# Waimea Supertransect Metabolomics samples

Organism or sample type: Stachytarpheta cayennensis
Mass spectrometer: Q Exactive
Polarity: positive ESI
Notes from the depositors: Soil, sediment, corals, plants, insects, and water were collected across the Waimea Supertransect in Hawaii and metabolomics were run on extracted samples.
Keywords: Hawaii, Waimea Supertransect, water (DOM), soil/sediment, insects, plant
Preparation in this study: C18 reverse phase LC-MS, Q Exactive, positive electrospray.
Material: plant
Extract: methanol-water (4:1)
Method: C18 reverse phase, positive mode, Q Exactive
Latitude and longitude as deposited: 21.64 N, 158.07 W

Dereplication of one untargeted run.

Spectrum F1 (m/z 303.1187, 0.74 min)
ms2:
  303.119: 100  # precursor
  288.096: 12  # C11H16N2O7+•
  267.100: 2
  244.105: 11
  200.115: 31
  186.944: 8
  162.951: 2
  151.087: 3  # C8H11N2O+ (C4H8O6 lost)
  150.077: 2  # C5H12NO4+ (C7H7NO3 lost)
  96.922: 3
  81.033: 2  # C5H5O+
Likely formula C12H18N2O7 ([M+H]+, ion C12H19N2O7+). Class: Carboxylic acids and derivatives.
Candidates for C12H18N2O7 [M+H]+, with the chance of each: Mycosporine-2-glycine, COC1=C(NCC(=O)O)CC(O)(CO)CC1=NCC(=O)O, p=35%; CNC1=C(OC)C(=NC(C(=O)O)C(=O)O)CC(O)(CO)C1 (in silico), p=5%; CCN=C1CC(O)(C(=O)O)C(O)C(NCC(=O)O)=C1OC (in silico), p=3%; other, p=57%

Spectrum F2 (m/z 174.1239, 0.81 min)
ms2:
  174.124: 100  # precursor
  143.082: 5  # C6H11N2O2+ (CH5N lost)
  129.953: 1
  128.071: 4  # C6H10NO2+ (CH6N2 lost)
  125.071: 3  # C6H9N2O+ (CH7NO lost)
  104.071: 13  # C4H10NO2+ (C3H6N2 lost)
  88.087: 3  # C3H10N3+ (C4H6O2 lost)
  87.045: 23  # C4H7O2+ (C3H9N3 lost)
  86.061: 5  # C4H8NO+ (C3H8N2O lost)
Likely formula C7H15N3O2 ([M+H]+, ion C7H16N3O2+). Class: Carboxylic acids and derivatives.
Candidates for C7H15N3O2 [M+H]+, with the chance of each: CN=C(NC)NCCCC(=O)O (in silico), p=23%; other, p=77%

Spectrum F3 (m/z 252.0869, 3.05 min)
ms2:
  252.087: 100  # precursor
  234.076: 6
  228.950: 1
  228.925: 1
  210.951: 2
  210.076: 3  # C10H12NO4+ (C2H2O lost)
  208.096: 2
  206.081: 1  # C11H12NO3+ (CH2O2 lost)
  192.066: 3  # C10H10NO3+ (C2H4O2 lost)
  175.039: 9  # C10H7O3+ (C2H7NO2 lost)
  174.055: 2  # C10H8NO2+ (C2H6O3 lost)
  173.060: 1  # C11H9O2+ (CH5NO3 lost)
  164.071: 13  # C9H10NO2+ (C3H4O3 lost)
  162.091: 1  # C10H12NO+ (C2H2O4 lost)
  160.076: 2  # C10H10NO+ (C2H4O4 lost)
  146.060: 8  # C9H8NO+ (C3H6O4 lost)
  131.049: 11  # C9H7O+ (C3H7NO4 lost)
  121.065: 1  # C8H9O+ (C4H5NO4 lost)
  120.081: 4  # C8H10N+ (C4H4O5 lost)
  118.066: 1  # C8H8N+ (C4H6O5 lost)
  118.041: 1
  103.055: 1  # C8H7+ (C4H7NO5 lost)
  91.055: 1  # C7H7+ (C5H7NO5 lost)
  84.960: 1
  76.107: 1
Likely formula C12H13NO5 ([M+H]+, ion C12H14NO5+).
Candidates for C12H13NO5 [M+H]+, with the chance of each: 4-(2-acetamido-2-carboxyethyl)benzoic acid, CC(=O)NC(Cc1ccc(C(=O)O)cc1)C(=O)O, p=23%; other, p=77%

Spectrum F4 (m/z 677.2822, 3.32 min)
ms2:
  659.271: 100  # C33H38F3N4O7+ (H2O lost)
  641.259: 61  # C33H36F3N4O6+ (2 H2O lost)
  627.241: 17  # C32H35F2N3O8+•
  613.266: 11  # C32H36F3N4O5+ (CH2O2 + H2O lost)
  609.235: 17  # C32H32F3N4O5+ (CH8O3 lost)
  591.222: 25
  581.234: 10
  552.196: 24  # C26H29F3N3O7+ (C7H11NO lost)
  534.189: 54
  399.157: 10
  397.140: 23
  357.110: 12
  356.137: 15  # C20H17F3N3+
  341.112: 15
  339.133: 8
  339.097: 63
  338.126: 15  # C13H21FNO8+
  337.118: 28
  325.153: 12
  321.088: 17
  311.102: 9
  295.108: 11
  293.092: 26
  271.144: 65  # C16H19N2O2+
  270.137: 12  # C16H18N2O2+•
  269.128: 82
  267.148: 8  # C9H20FN4O4+
  267.114: 23
  256.121: 25  # C9H19FNO6+
  255.112: 39
  243.149: 17  # C15H19N2O+
  242.105: 25  # C8H17FNO6+
  241.134: 16  # C15H17N2O+
  241.098: 18  # C14H13N2O2+
  217.135: 8
  136.076: 8  # C8H10NO+
Formula C33H39F3N4O8 ([M+H]+), rings plus double bonds: 15. No structure assigned.

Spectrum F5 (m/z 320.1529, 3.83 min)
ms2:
  181.122: 8  # C11H17O2+ (C3H9NO3S lost)
  163.112: 15  # C11H15O+ (C3H11NO4S lost)
  153.127: 5  # C10H17O+ (C4H9NO4S lost)
  145.101: 6  # C11H13+ (C3H13NO5S lost)
  140.038: 70  # C3H10NO3S+ (C11H16O2 lost)
  137.133: 20  # C10H17+ (C4H9NO5S lost)
  135.117: 8  # C10H15+ (C4H11NO5S lost)
  121.102: 4  # C9H13+ (C5H13NO5S lost)
  107.086: 6  # C8H11+
  95.086: 100  # C7H11+
  93.070: 7  # C7H9+
  81.071: 31  # C6H9+
Composition C14H26NO5S+; not identified further.

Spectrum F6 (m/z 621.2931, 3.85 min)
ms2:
  621.293: 100  # precursor
  603.278: 8
  594.297: 4
  530.261: 4
  500.240: 22  # C26H34N3O7+ (C7H7NO lost)
  457.040: 4
  426.201: 10
  365.115: 3  # C20H17N2O5+
  304.141: 37
  303.134: 28
  301.187: 6
  301.155: 79  # C17H21N2O3+
  299.139: 34  # C17H19N2O3+
  289.119: 6  # C15H17N2O4+
  287.138: 5
  286.130: 5
  285.124: 15  # C16H17N2O3+
  283.145: 4  # C17H19N2O2+
  281.128: 7
  257.129: 13  # C15H17N2O2+
  255.149: 11  # C16H19N2O+
  245.128: 36
  243.113: 6
  180.102: 7  # C10H14NO2+
  178.086: 6  # C10H12NO2+
  166.169: 4
  164.071: 8  # C9H10NO2+
  136.076: 8  # C8H10NO+
  122.060: 12  # C7H8NO+
  111.992: 3
Likely formula C33H40N4O8 ([M+H]+, ion C33H41N4O8+). Class: Tetrapyrroles and derivatives.

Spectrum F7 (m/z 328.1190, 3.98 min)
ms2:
  328.119: 25  # precursor
  202.120: 5
  148.004: 100
  95.086: 17  # C7H11+
  81.070: 6  # C6H9+
Likely formula C13H23NO5S ([M+Na]+, ion C13H23NNaO5S+).

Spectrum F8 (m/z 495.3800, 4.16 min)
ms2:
  495.379: 100  # precursor
  477.437: 4
  477.369: 65  # C28H49N2O4+ (H2O lost)
  418.296: 19  # C25H40NO4+ (C3H11NO lost)
  243.211: 5  # C18H27+
  159.118: 3  # C12H15+
  158.081: 23  # C7H12NO3+
  131.086: 4  # C10H11+
  121.102: 3  # C9H13+
  119.086: 5  # C9H11+
  116.071: 52  # C5H10NO2+
  114.055: 4  # C5H8NO2+
  112.076: 7  # C6H10NO+
  107.086: 4  # C8H11+
  95.086: 5  # C7H11+
  93.071: 7  # C7H9+
  91.055: 4  # C7H7+
  88.076: 4  # C4H10NO+
  81.071: 4  # C6H9+
  79.055: 4  # C6H7+
Ion formula probably C28H51N2O5+.

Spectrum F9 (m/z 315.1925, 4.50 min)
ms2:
  274.102: 4
  268.913: 5
  250.901: 7
  198.149: 21  # C11H20NO2+ (C4H7NO3 lost)
  132.102: 36  # C6H14NO2+ (C9H13NO3 lost)
  90.056: 26  # C3H8NO2+
  86.097: 100  # C5H12N+
Likely formula C15H26N2O5 ([M+H]+, ion C15H27N2O5+). Class: Carboxylic acids and derivatives.

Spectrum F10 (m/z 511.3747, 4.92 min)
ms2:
  511.374: 100  # precursor
  493.365: 4  # C28H49N2O5+ (H2O lost)
  452.305: 3
  411.285: 32  # C22H39N2O5+ (C6H12O lost)
  352.211: 4
  336.249: 2
  199.026: 3
  195.168: 2
  158.082: 10  # C7H12NO3+
  116.071: 31  # C5H10NO2+
  112.076: 5  # C6H10NO+
  104.104: 3
  99.081: 3  # C6H11O+
  88.076: 3  # C4H10NO+
  81.071: 4  # C6H9+
Ion formula probably C28H51N2O6+.

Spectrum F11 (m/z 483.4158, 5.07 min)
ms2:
  483.416: 100  # precursor
  424.342: 17  # C25H46NO4+ (C3H9N lost)
  406.332: 8  # C25H44NO3+ (C3H11NO lost)
  158.081: 14  # C7H12NO3+
  116.071: 42  # C5H10NO2+
  114.056: 2  # C5H8NO2+
  112.076: 4  # C6H10NO+
  95.086: 2  # C7H11+
  88.076: 2  # C4H10NO+
  81.071: 2  # C6H9+
Ion formula probably C28H55N2O4+. Class: Carboxylic acids and derivatives.

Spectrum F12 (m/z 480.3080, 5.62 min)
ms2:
  462.297: 6
  325.274: 100  # C20H37O3+ (C3H10NO4P lost)
  104.107: 17  # C5H14NO+
  95.086: 7  # C7H11+
  76.076: 12  # C3H10NO+
Likely formula C23H46NO7P ([M+H]+, ion C23H47NO7P+). Class: Glycerophospholipids.
Candidates for C23H46NO7P [M+H]+, with the chance of each: CCCCCCCC=CCCCCCCCC(=O)OCC(O)COP(=O)(O)OCCNC (in silico), p=15%; CCCCCCC1CC1CCCCCCCC(=O)OCC(O)COP(=O)(O)OCCNC (in silico), p=4%; other, p=81%

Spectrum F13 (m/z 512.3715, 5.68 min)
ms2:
  512.372: 23  # precursor
  184.074: 13  # C5H15NO4P+
  125.000: 5  # C2H6O4P+
  104.107: 100  # C5H14NO+
  86.097: 9  # C5H12N+
Composition C25H55NO7P+; not identified further. Class: Glycerophospholipids.

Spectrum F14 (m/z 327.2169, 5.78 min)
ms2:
  309.207: 19  # C18H29O4+ (H2O lost)
  291.196: 61  # C18H27O3+ (2 H2O lost)
  273.185: 13  # C18H25O2+ (3 H2O lost)
  263.201: 46  # C17H27O2+ (CH2O2 + H2O lost)
  245.189: 31
  227.180: 25  # C17H23+ (CH8O5 lost)
  201.163: 31
  195.175: 37  # C13H23O+ (C5H8O4 lost)
  195.102: 29  # C11H15O3+ (C7H16O2 lost)
  177.091: 12  # C11H13O2+ (C7H18O3 lost)
  171.117: 17  # C13H15+ (C5H16O5 lost)
  165.127: 32  # C11H17O+ (C7H14O4 lost)
  157.101: 12  # C12H13+ (C6H18O5 lost)
  149.097: 15  # C10H13O+ (C8H18O4 lost)
  147.117: 70  # C11H15+ (C7H16O5 lost)
  147.081: 17  # C10H11O+ (C8H20O4 lost)
  145.101: 17  # C11H13+ (C7H18O5 lost)
  141.055: 48  # C7H9O3+ (C11H22O2 lost)
  133.101: 25  # C10H13+ (C8H18O5 lost)
  131.086: 67  # C10H11+ (C8H20O5 lost)
  127.112: 11  # C8H15O+
  123.117: 12  # C9H15+
  121.102: 20  # C9H13+
  119.086: 37  # C9H11+
  115.039: 51  # C5H7O3+
  113.060: 19  # C6H9O2+
  107.086: 33  # C8H11+
  105.070: 36  # C8H9+
  99.081: 100  # C6H11O+
  95.086: 26  # C7H11+
  93.071: 21  # C7H9+
  91.055: 30  # C7H7+
  87.045: 91  # C4H7O2+
  83.086: 13  # C6H11+
  81.071: 58  # C6H9+
  79.055: 24  # C6H7+
Ion formula probably C18H31O5+.

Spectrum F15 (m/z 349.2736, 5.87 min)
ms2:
  331.263: 100  # C22H35O2+ (H2O lost)
  303.268: 17  # C21H35O+ (CH2O2 lost)
  203.180: 5  # C15H23+ (C7H14O3 lost)
  191.143: 10  # C13H19O+ (C9H18O2 lost)
  175.148: 4  # C13H19+ (C9H18O3 lost)
  149.097: 4  # C10H13O+
  135.117: 5  # C10H15+
  135.081: 6  # C9H11O+
  133.101: 7  # C10H13+
  121.102: 4  # C9H13+
  119.086: 6  # C9H11+
  107.086: 6  # C8H11+
  81.070: 4  # C6H9+
Composition C22H37O3+; not identified further.

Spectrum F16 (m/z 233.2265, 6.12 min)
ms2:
  233.226: 38  # precursor
  163.148: 5  # C12H19+ (C5H10 lost)
  149.132: 15  # C11H17+ (C6H12 lost)
  135.117: 52  # C10H15+ (C7H14 lost)
  121.101: 100  # C9H13+ (C8H16 lost)
  109.102: 6  # C8H13+ (C9H16 lost)
  107.086: 17  # C8H11+ (C9H18 lost)
  95.086: 26  # C7H11+ (C10H18 lost)
  93.070: 32  # C7H9+ (C10H20 lost)
  91.055: 4  # C7H7+ (C10H22 lost)
  81.070: 26  # C6H9+ (C11H20 lost)
  79.055: 17  # C6H7+ (C11H22 lost)
Composition C17H29+; not identified further.

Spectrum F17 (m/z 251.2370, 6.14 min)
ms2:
  251.237: 10  # precursor
  233.226: 34  # C17H29+ (H2O lost)
  151.148: 4  # C11H19+ (C6H12O lost)
  149.132: 14
  145.101: 4
  137.133: 8  # C10H17+ (C7H14O lost)
  135.117: 60  # C10H15+ (C7H16O lost)
  123.117: 8  # C9H15+ (C8H16O lost)
  121.101: 100  # C9H13+ (C8H18O lost)
  109.102: 14  # C8H13+ (C9H18O lost)
  107.086: 21  # C8H11+ (C9H20O lost)
  97.101: 7  # C7H13+ (C10H18O lost)
  95.086: 45  # C7H11+ (C10H20O lost)
  93.070: 33  # C7H9+ (C10H22O lost)
  83.086: 7  # C6H11+ (C11H20O lost)
  81.070: 43  # C6H9+ (C11H22O lost)
  79.055: 23  # C6H7+ (C11H24O lost)
Composition C17H31O+; not identified further.

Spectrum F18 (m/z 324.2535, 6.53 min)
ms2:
  324.253: 59  # precursor
  116.071: 100  # C5H10NO2+
  98.061: 51  # C5H8NO+
Composition C19H34NO3+; not identified further.
